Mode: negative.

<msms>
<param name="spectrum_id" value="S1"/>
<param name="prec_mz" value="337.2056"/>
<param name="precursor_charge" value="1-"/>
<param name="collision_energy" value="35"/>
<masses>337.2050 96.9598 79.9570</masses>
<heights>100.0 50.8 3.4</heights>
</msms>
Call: C16H33O5S-; most likely C16H34O5S as [M-H]-. No structure assigned. Class: Organic sulfuric acids and derivatives. Estimated probability 0.90. RT = 11.4 min.
Structure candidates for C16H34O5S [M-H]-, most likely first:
16-hydroxyhexadecyl hydrogen sulfate, O=S(=O)(O)OCCCCCCCCCCCCCCCCO: 0.16
2-tetradecoxyethyl hydrogen sulfate, CCCCCCCCCCCCCCOCCOS(=O)(=O)O: 0.04
CCCCCCCCCCCCCCC(O)COS(=O)(=O)O (in silico): 0.04
none of these: 0.76

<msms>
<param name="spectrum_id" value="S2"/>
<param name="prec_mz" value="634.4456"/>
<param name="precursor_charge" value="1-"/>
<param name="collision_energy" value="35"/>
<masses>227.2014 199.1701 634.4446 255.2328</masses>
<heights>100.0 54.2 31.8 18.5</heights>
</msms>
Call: Fragment formulas: 255.2328 C16H31O2-, 227.2014 C14H27O2-, 199.1701 C12H23O2-. phosphatidylethanolamine; PE 14:0_14:0; C33H66NO8P; [M-H]-. RT = 11.4 min

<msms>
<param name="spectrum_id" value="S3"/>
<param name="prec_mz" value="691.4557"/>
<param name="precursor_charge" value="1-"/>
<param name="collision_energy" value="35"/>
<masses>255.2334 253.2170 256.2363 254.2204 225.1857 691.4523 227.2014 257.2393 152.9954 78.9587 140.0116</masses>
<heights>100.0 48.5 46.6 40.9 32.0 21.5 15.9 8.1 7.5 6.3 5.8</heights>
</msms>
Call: Fragments: 255.2334 C16H31O2-, 253.2170 C16H29O2-, 227.2014 C14H27O2-, 225.1857 C14H25O2-. The ion is C36H68O10P-. Estimated probability 1.00. RT = 11.4 min

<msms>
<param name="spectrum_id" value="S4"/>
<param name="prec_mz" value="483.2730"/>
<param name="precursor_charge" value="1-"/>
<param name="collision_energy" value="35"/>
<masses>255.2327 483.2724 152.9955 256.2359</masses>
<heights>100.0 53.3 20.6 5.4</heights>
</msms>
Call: Main product ions: 255.2327 C16H31O2-, 152.9955 C3H6O5P-. Lipid: LPG 16:0 (C22H45O9P, [M-H]-). RT = 11.4 min

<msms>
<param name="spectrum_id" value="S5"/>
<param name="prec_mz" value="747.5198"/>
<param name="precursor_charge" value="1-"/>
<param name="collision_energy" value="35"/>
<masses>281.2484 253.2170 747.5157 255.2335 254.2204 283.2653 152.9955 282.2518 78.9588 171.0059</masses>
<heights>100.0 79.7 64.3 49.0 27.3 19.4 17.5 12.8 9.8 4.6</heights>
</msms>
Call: Fragment formulas: 281.2484 C18H33O2-, 253.2170 C16H29O2-. [M-H]- of PG 34:1, C40H77O10P (rule-based lipid annotation). Sum composition; the individual chains are not resolved. RT = 11.4 min

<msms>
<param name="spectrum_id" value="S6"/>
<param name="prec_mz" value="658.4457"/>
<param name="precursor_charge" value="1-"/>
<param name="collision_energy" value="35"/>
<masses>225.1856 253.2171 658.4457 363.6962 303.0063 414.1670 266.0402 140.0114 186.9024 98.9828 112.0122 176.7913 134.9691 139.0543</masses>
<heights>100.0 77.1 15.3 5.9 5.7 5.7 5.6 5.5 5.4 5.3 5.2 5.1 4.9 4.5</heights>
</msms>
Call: Fragments: 253.2171 C16H29O2-, 225.1856 C14H25O2-, 140.0114 C2H7NO4P-, 139.0543 C11H7-. Level 3: PE 14:1_16:1 | C35H66NO8P | [M-H]-. RT = 11.4 min

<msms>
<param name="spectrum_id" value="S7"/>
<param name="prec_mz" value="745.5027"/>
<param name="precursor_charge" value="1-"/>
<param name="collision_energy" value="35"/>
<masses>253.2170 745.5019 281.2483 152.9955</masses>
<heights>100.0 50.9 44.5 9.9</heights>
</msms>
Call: Assigned ions: 281.2483 C18H33O2-, 253.2170 C16H29O2-. PG 16:1_18:1, C40H75O10P, [M-H]-; phosphatidylglycerol (or its isomer BMP) by its class-specific fragments. RT = 11.4 min

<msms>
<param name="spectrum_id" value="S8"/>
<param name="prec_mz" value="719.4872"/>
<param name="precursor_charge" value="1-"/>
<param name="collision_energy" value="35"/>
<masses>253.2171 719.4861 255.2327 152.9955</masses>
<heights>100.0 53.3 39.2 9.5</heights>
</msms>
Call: Fragments: 255.2327 C16H31O2-, 253.2171 C16H29O2-, 152.9955 C3H6O5P-. [M-H]- of PG 16:0_16:1, C38H73O10P (rule-based lipid annotation). RT = 11.3 min

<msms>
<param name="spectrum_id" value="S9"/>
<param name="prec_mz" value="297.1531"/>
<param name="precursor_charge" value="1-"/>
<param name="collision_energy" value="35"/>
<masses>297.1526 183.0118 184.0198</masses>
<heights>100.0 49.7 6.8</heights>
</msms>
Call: C16H25O3S-; most likely C16H26O3S as [M-H]-. No structure assigned. Class: Benzene and substituted derivatives. Estimated probability 1.00. RT = 11.4 min.
Structure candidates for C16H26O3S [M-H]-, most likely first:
4-decan-3-ylbenzenesulfonic acid, CCCCCCCC(CC)c1ccc(S(=O)(=O)O)cc1: 0.19
4-decan-2-ylbenzenesulfonic acid, CCCCCCCCC(C)c1ccc(S(=O)(=O)O)cc1: 0.07
4-decylbenzenesulfonic acid, CCCCCCCCCCc1ccc(S(=O)(=O)O)cc1: 0.05
4-decan-5-ylbenzenesulfonic acid, CCCCCC(CCCC)c1ccc(S(=O)(=O)O)cc1: 0.04
C10-LAS, CCCCCCC(CCC)c1ccc(S(=O)(=O)O)cc1: 0.04
none of these: 0.61

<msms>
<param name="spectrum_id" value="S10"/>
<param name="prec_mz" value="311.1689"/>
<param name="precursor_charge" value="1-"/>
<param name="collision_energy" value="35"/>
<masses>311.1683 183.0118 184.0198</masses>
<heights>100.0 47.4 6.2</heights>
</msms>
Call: C17H27O3S-; most likely C17H28O3S as [M-H]-. No structure assigned. Estimated probability 0.99. RT = 11.4 min.
Structure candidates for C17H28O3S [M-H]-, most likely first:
4-undecan-3-ylbenzenesulfonic acid, CCCCCCCCC(CC)c1ccc(S(=O)(=O)O)cc1: 0.13
4-undecan-6-ylbenzenesulfonic acid, CCCCCC(CCCCC)c1ccc(S(=O)(=O)O)cc1: 0.11
C11-LAS, CCCCCCC(CCCC)c1ccc(S(=O)(=O)O)cc1: 0.07
4-undecan-2-ylbenzenesulfonic acid, CCCCCCCCCC(C)c1ccc(S(=O)(=O)O)cc1: 0.07
none of these: 0.62

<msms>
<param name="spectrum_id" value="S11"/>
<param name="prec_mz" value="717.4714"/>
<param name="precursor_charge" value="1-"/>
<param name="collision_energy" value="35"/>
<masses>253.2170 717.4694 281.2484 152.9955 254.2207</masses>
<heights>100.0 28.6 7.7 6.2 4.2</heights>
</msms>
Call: Fragment formulas: 281.2484 C18H33O2-, 253.2170 C16H29O2-, 152.9955 C3H6O5P-. Head-group and chain ions give phosphatidylglycerol (or its isomer BMP): PG 16:1_16:1, C38H71O10P, [M-H]-. RT = 11.4 min

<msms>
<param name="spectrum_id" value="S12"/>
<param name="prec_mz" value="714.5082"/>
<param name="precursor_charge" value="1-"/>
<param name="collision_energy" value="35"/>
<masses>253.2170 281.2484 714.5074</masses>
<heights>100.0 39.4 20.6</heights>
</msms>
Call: Fragment formulas: 281.2484 C18H33O2-, 253.2170 C16H29O2-. [M-H]- of PE 16:1_18:1, C39H74NO8P (rule-based lipid annotation). RT = 11.3 min

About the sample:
Species: Vibrio cholerae
MS platform: Thermo Fusion Orbitrap
Sample metadata: method: rp neg; strain: N16961 background; material: bacterial cells; sample source: Bacterial origin; factor: mutanat
Study: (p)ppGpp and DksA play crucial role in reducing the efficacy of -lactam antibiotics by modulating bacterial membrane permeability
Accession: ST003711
